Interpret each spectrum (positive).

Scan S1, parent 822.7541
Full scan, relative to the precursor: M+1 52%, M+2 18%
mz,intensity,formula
211.2087,8,
523.4741,40,C33H63O4+
524.4738,13,
549.4854,100,C35H65O4+
550.4626,7,
550.5030,40,
551.4949,21,
577.5146,70,
578.5087,14,
578.5290,15,
-> [M+NH4]+ of TG 48:1, C51H96O6 (rule-based lipid annotation). RT 8.7 min. CE 20.

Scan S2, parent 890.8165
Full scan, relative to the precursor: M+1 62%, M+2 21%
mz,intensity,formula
265.2504,5,
328.2733,7,
591.5325,100,C38H71O4+
592.5367,39,
593.5356,6,
603.5323,44,C39H71O4+
604.5383,22,
617.5540,7,C40H73O4+
618.5543,5,
890.8223,21,precursor
-> Level 3: TG 53:2 | C56H104O6 | [M+NH4]+. RT 9.4 min. CE 20.

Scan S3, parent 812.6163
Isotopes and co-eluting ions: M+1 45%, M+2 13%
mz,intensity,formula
184.0450,2,
184.0737,100,C5H15NO4P+
185.0689,3,
185.0845,2,
812.6122,32,precursor
-> [M+H]+ of PC 38:3, C46H86NO8P (rule-based lipid annotation). Only the total of carbons and double bonds is known. RT 4.7 min. CE 20.

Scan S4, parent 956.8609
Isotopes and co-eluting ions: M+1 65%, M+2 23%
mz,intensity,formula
263.2373,9,C18H31O+
599.5018,72,C39H67O4+
600.5055,31,
601.5131,7,
659.5963,100,C43H79O4+
660.5982,54,
661.6043,19,
939.8376,16,C61H111O6+ loss of NH3
940.8360,12,C60H110NO6+ loss of CH4
956.8585,46,precursor
-> Level 3: TG 58:4 | C61H110O6 | [M+NH4]+. Sum composition; the individual chains are not resolved. RT 10.0 min. CE 20.

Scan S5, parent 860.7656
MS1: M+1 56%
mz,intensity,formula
561.4874,69,C36H65O4+
562.4952,26,C36H66O4+•
563.4999,100,C36H67O4+
564.5067,46,
575.5009,31,C37H67O4+
587.4995,30,
601.5160,63,C39H69O4+
602.5337,28,C35H72NO6+
603.5330,27,C39H71O4+
860.7710,26,precursor
-> Ion formula C54H102NO6+; adduct and structure open. RT 8.6 min. CE 20.

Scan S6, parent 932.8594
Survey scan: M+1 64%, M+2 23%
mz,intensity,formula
109.1037,2,
265.2541,6,C18H33O+
603.5320,59,C39H71O4+
604.5356,27,
605.5429,9,
631.5635,3,
633.5793,100,C41H77O4+
634.5820,46,
635.5839,12,
932.8586,34,precursor
-> triacylglycerol; TG 56:2; C59H110O6; [M+NH4]+. RT 10.2 min. CE 20.

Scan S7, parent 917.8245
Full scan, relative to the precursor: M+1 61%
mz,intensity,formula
137.1266,54,
390.2328,21,
599.5022,34,C34H67N2O6+
601.5154,43,
603.5255,61,C38H69NO4+•
618.5301,32,C38H70N2O4+•
618.5631,100,C36H76NO6+
619.5451,64,
619.5904,23,
899.7651,23,
-> Ion formula C57H109N2O6+; adduct and structure open. This ion alone may not settle the call. RT 9.2 min. CE 20.

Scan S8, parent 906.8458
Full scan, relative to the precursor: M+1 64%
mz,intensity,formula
577.5184,100,C37H69O4+
578.5219,39,
605.5499,22,C39H73O4+
606.5557,9,
607.5668,71,C39H75O4+
608.5717,32,
633.5801,91,C41H77O4+
634.5832,46,
635.5915,9,
906.8477,30,precursor
-> [M+NH4]+ of TG 54:1, C57H108O6 (rule-based lipid annotation). RT 10.1 min. CE 20.

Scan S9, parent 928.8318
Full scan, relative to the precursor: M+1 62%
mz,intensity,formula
601.5177,100,C39H69O4+
602.5209,44,
603.5260,13,
629.5493,88,C41H73O4+
630.5518,42,
631.5629,95,C41H75O4+
632.5673,41,
633.5691,9,
911.8051,11,C59H107O6+ loss of NH3
928.8294,46,precursor
-> triacylglycerol; TG 56:4; C59H106O6; [M+NH4]+. RT 9.4 min. CE 20.

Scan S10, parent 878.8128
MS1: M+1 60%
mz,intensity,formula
265.2529,5,C18H33O+
577.5178,100,C37H69O4+
578.5203,42,
579.5328,72,C37H71O4+
580.5396,31,
581.5399,7,
605.5498,94,C39H73O4+
606.5536,43,
607.5522,10,
878.8133,23,precursor
-> Lipid: TG 52:1 (C55H104O6, [M+NH4]+). RT 9.6 min. CE 20.

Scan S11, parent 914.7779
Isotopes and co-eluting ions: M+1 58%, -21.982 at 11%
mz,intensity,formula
261.2254,16,
597.4829,18,
601.5161,100,C39H69O4+
602.5289,23,C39H70O4+•
615.4808,34,
615.5040,79,
616.5016,53,
617.5121,93,C39H69O5+
618.5129,16,
897.7534,19,C57H101O7+ loss of NH3
-> Ion formula C57H104NO7+; adduct and structure open. RT 7.5 min. CE 20.

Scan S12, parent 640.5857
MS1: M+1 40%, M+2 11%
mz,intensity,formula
109.0921,18,
121.1016,5,C9H13+
165.1626,7,
265.2536,5,C18H33O+
339.2912,12,C21H39O3+
341.3054,29,C21H41O3+
342.3093,8,
605.5480,100,C39H73O4+ loss of H2O + NH3
606.5593,40,
607.5480,6,
-> [M+NH4]+ of DG 18:0_18:1, C39H74O5 (rule-based lipid annotation). Double-bond positions are not determined. RT 6.2 min. CE 20.

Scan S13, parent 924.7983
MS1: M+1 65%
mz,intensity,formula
597.4861,98,C39H65O4+
598.4901,44,
599.5002,26,C39H67O4+
627.5345,78,C41H71O4+
628.5394,47,C41H72O4+•
629.5469,100,C41H73O4+
630.5515,43,
907.7686,31,
908.7697,21,C58H102NO6+ loss of CH4
924.7983,70,precursor
-> Ion formula C59H106NO6+; adduct and structure open. Class: Glycerolipids. RT 8.7 min. CE 20.

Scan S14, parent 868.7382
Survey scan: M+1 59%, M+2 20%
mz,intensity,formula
261.2194,18,
571.4766,15,
573.4379,11,C35H59NO5+•
573.4874,100,C37H65O4+
574.4852,52,C36H64NO4+
595.4698,53,C39H63O4+
596.4839,20,
598.4985,13,C39H66O4+•
851.7156,20,C55H95O6+ loss of NH3
868.7301,31,precursor
-> Ion formula C55H98NO6+; adduct and structure open. Class: Glycerolipids. RT 7.9 min. CE 20.

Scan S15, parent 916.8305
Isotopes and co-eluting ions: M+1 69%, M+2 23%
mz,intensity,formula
260.2176,10,
589.5308,12,
603.5359,48,C39H71O4+
604.5253,36,
617.5506,100,C40H73O4+
618.5315,23,
618.5603,31,C40H74O4+•
619.5606,14,
631.5743,14,
916.8271,29,precursor
-> triacylglycerol; TG 55:3; C58H106O6; [M+NH4]+. RT 9.5 min. CE 20.

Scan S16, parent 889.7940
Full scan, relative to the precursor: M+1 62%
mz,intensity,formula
149.1362,19,
172.1056,35,
440.3719,23,C26H50NO4+
588.4963,25,C37H66NO4+
589.5233,32,
590.5255,89,
591.5269,92,
600.5012,52,
601.5098,100,C38H67NO4+•
602.5339,22,C35H72NO6+
-> Ion formula C55H105N2O6+; adduct and structure open. This ion alone may not settle the call. RT 8.8 min. CE 20.

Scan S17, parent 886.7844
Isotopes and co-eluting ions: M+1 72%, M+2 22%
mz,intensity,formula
587.5015,45,C38H67O4+
588.5057,25,
589.5164,100,C38H69O4+
590.5150,45,C37H68NO4+
599.5030,24,C39H67O4+
600.5069,12,
601.5182,39,C39H69O4+
602.5217,17,
603.5365,14,C39H71O4+
886.7861,30,precursor
-> Ion formula C56H104NO6+; adduct and structure open. RT 8.7 min. CE 20.

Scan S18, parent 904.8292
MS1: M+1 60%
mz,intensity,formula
577.5175,24,C37H69O4+
578.5222,11,
603.5323,45,C39H71O4+
604.5366,21,
605.5482,100,C39H73O4+
606.5516,43,
607.5543,9,
631.5640,22,C41H75O4+
632.5674,10,
904.8277,20,precursor
-> [M+NH4]+ of TG 54:2, C57H106O6 (rule-based lipid annotation). RT 9.7 min. CE 20.

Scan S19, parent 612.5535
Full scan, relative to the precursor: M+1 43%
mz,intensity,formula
109.1014,9,C8H13+
111.1167,5,C8H15+
313.2730,100,C19H37O3+
314.2777,19,
339.2890,90,C21H39O3+
340.2893,14,
340.3050,6,
577.5183,80,C37H69O4+ loss of H2O + NH3
578.5180,30,C36H68NO4+ loss of CH6O
579.5235,6,
-> Ion formula C37H74NO5+; adduct and structure open. RT 5.6 min. CE 20.

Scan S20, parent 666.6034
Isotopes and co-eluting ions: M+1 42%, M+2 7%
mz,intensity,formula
109.1029,9,
339.2886,28,C21H39O3+
367.3225,19,C23H43O3+
368.3203,12,
500.0312,4,
631.5699,100,C41H75O4+ loss of H2O + NH3
632.5625,44,C40H74NO4+ loss of CH6O
633.5627,11,
634.5832,6,
648.5864,5,
-> Ion formula C41H80NO5+; adduct and structure open. RT 6.2 min. CE 20.

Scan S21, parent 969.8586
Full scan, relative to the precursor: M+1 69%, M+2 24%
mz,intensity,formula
330.3653,12,
437.4066,28,
525.5151,11,
601.5087,13,C38H67NO4+•
601.5369,18,C36H73O6+
616.4021,30,
670.6058,13,
922.8223,100,C60H108NO5+ loss of CH5NO
928.8203,18,C58H108N2O6+•
-> Ion formula C61H113N2O6+; adduct and structure open. This ion alone may not settle the call. RT 9.4 min. CE 20.

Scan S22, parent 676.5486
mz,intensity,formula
109.1044,8,
121.1004,6,C9H13+
123.1178,6,C9H15+
147.1205,6,
179.1321,8,
379.2836,100,C23H39O4+
380.2923,21,C23H40O4+•
552.9422,8,
599.3771,11,
599.4987,11,
-> Tentative composition C41H74NO6+. RT 5.4 min. CE 20.

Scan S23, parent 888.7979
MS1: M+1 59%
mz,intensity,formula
589.5179,100,C38H69O4+
590.5215,43,
591.5319,62,C38H71O4+
592.5398,25,
601.5150,57,
602.5189,21,
603.5300,36,
604.5356,12,
615.5267,11,
888.8015,34,precursor
-> Lipid: TG 53:3 (C56H102O6, [M+NH4]+). RT 9.1 min. CE 20.

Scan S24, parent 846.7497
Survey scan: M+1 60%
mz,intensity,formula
547.4689,41,C35H63O4+
549.4865,100,C35H65O4+
550.4860,40,C34H64NO4+
573.4850,85,C37H65O4+
574.4880,30,
575.4999,81,C37H67O4+
576.5078,28,C37H68O4+•
601.5151,44,
602.5198,21,
846.7487,52,precursor
-> Ion formula C53H100NO6+; adduct and structure open. RT 8.4 min. CE 20.

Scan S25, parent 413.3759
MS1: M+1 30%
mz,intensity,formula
109.0654,100,C7H9O+
110.0704,21,
123.0557,11,
123.0798,11,C8H11O+
159.1086,25,
187.1476,13,C14H19+
208.2162,12,
213.1757,15,
395.3708,24,
413.3813,40,precursor
-> Ion formula C29H49O+; adduct and structure open. Class: Steroids and steroid derivatives. RT 4.4 min. CE 20.
Candidates for C29H48O [M+H]+, with the chance of each: CC(C)CCCC(C)C1CCC2C3C(CCC12C)C1(C)CCC(=O)C=C1CC3(C)C: 0.10; CC(C)C(C)CCC(C)C1CCC2C3C(C)CC4=CC(=O)CCC4(C)C3CCC12C: 0.07; something else: 0.83

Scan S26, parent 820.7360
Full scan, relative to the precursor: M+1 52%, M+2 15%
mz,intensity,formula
523.4462,22,
523.4694,61,C33H63O4+
524.4781,22,
547.4510,31,
547.4703,87,C35H63O4+
548.4559,18,
548.4843,26,
549.4820,14,
575.5021,100,C37H67O4+
576.4987,56,C36H66NO4+
-> Ion formula C51H98NO6+; adduct and structure open. Class: Glycerolipids. RT 8.3 min. CE 20.

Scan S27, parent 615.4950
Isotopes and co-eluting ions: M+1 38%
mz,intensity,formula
123.1135,1,
123.1199,1,
137.0965,1,C9H13O+
178.1147,1,
283.2640,1,C18H35O2+
303.2224,2,
313.2720,7,C19H37O3+
316.2755,1,
359.2649,1,
615.4933,100,precursor
-> Tentative composition C37H68NaO5+. RT 5.3 min. CE 20.

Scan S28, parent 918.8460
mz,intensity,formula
575.5044,85,C37H67O4+
576.5072,33,
589.5338,35,
604.5430,31,C39H72O4+•
619.5523,26,C39H73NO4+•
620.5734,26,
621.5735,56,
622.5738,62,C39H76NO4+
645.5802,100,C42H77O4+
918.8555,42,precursor
-> Ion formula C58H112NO6+; adduct and structure open. Class: Glycerolipids. RT 10.0 min. CE 20.

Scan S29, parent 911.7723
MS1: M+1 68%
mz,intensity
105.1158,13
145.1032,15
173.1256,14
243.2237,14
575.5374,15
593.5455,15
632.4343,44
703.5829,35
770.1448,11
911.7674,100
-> Unassigned. RT 8.2 min. CE 20.

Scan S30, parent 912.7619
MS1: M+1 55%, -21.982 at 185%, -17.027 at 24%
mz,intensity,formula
277.2141,14,C16H30NaO2+
599.4999,52,
600.5025,23,
601.5142,38,C37H70NaO4+
602.5079,16,
613.4738,27,
615.4976,100,
616.5007,53,
877.7286,14,
895.7012,15,
-> Ion formula C55H103NNaO7+; adduct and structure open. This ion alone may not settle the call. RT 7.2 min. CE 20.

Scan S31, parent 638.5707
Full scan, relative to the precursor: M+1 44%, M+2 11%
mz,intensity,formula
109.1014,5,C8H13+
121.1032,6,
135.1183,5,
265.2516,10,C18H33O+
339.2876,53,C21H39O3+
340.2910,13,
341.3018,4,
603.5336,100,C39H71O4+ loss of H2O + NH3
604.5374,44,
605.5368,9,
-> Fragments are those of a diacylglycerol. Mass fits DG 18:1_18:1, C39H72O5, as [M+NH4]+. Double-bond positions are not determined. RT 5.8 min. CE 20.

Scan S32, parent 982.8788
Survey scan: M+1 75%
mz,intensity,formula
261.2231,17,
597.4878,96,C39H65O4+
598.4909,38,
599.4592,14,
685.6161,65,C45H81O4+
686.6230,29,C45H82O4+•
687.6228,100,
688.6313,40,
965.8395,19,
982.8824,75,precursor
-> Lipid: TG 60:5 (C63H112O6, [M+NH4]+). Sum composition; the individual chains are not resolved. RT 10.2 min. CE 20.

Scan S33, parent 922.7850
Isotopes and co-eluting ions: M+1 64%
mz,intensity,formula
261.2179,23,
481.3450,39,C35H45O+
595.4750,31,C39H63O4+
597.4882,39,C39H65O4+
605.5428,30,
606.5526,23,
625.5181,43,C41H69O4+
627.5249,100,C40H69NO4+•
628.5429,30,C41H72O4+•
922.7830,59,precursor
-> Ion formula C59H104NO6+; adduct and structure open. RT 8.4 min. CE 20.

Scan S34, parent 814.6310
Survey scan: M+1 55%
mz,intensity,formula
184.0733,100,C5H15NO4P+
185.0709,4,
185.0825,7,
280.2473,3,
624.2187,3,
636.5875,14,
637.6030,4,
654.5999,8,C40H80NO5+
655.5965,3,
814.6279,35,precursor
-> Level 3: PC 38:2 | C46H88NO8P | [M+H]+. Only the total of carbons and double bonds is known. RT 5.0 min. CE 20.

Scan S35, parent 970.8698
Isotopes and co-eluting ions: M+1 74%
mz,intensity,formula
263.2368,9,C18H31O+
599.5034,69,C39H67O4+
600.5032,23,
673.6100,100,C44H81O4+
674.6100,48,C43H80NO4+
675.6136,9,
675.6512,7,
953.8489,13,C62H113O6+ loss of NH3
954.8495,9,C61H112NO6+ loss of CH4
970.8736,48,precursor
-> Ion formula C62H116NO6+; adduct and structure open. RT 10.2 min. CE 20.

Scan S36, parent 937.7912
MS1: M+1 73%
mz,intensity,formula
134.1171,11,C6H16NO2+
161.1322,8,C12H17+
373.3351,14,C25H43NO+•
523.4612,7,C35H59N2O+
599.4995,100,C34H67N2O6+
599.5645,7,
604.5414,7,
617.4981,7,
720.7023,11,C50H90NO+
759.6843,7,
-> Ion formula C59H105N2O6+; adduct and structure open. This ion alone may not settle the call. RT 8.3 min. CE 20.

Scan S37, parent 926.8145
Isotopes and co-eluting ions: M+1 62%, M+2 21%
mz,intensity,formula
599.5022,65,C39H67O4+
600.5049,29,
601.5120,10,
627.5319,9,C41H71O4+
629.5483,100,C41H73O4+
630.5511,48,
631.5575,16,C40H73NO4+•
909.7866,19,C59H105O6+ loss of NH3
910.7926,14,C59H106O6+•
926.8156,39,precursor
-> Lipid: TG 56:5 (C59H104O6, [M+NH4]+). Sum composition; the individual chains are not resolved. RT 9.0 min. CE 20.

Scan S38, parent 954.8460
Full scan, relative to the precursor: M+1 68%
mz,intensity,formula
395.3470,9,
599.5049,74,C39H67O4+
600.5067,34,
657.5790,100,C43H77O4+
658.5851,52,
659.5928,15,
937.8135,11,
937.8448,9,
938.8246,14,C61H110O6+•
954.8461,47,precursor
-> Level 3: TG 58:5 | C61H108O6 | [M+NH4]+. Sum composition; the individual chains are not resolved. RT 9.5 min. CE 20.

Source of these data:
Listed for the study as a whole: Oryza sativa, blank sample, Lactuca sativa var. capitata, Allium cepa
Instrument: Waters Xevo G2 Q-Tof
Sample: tissue: seed; cultivar: Shinsyu oosoba; organism: Fagopyrum esculentum
Project: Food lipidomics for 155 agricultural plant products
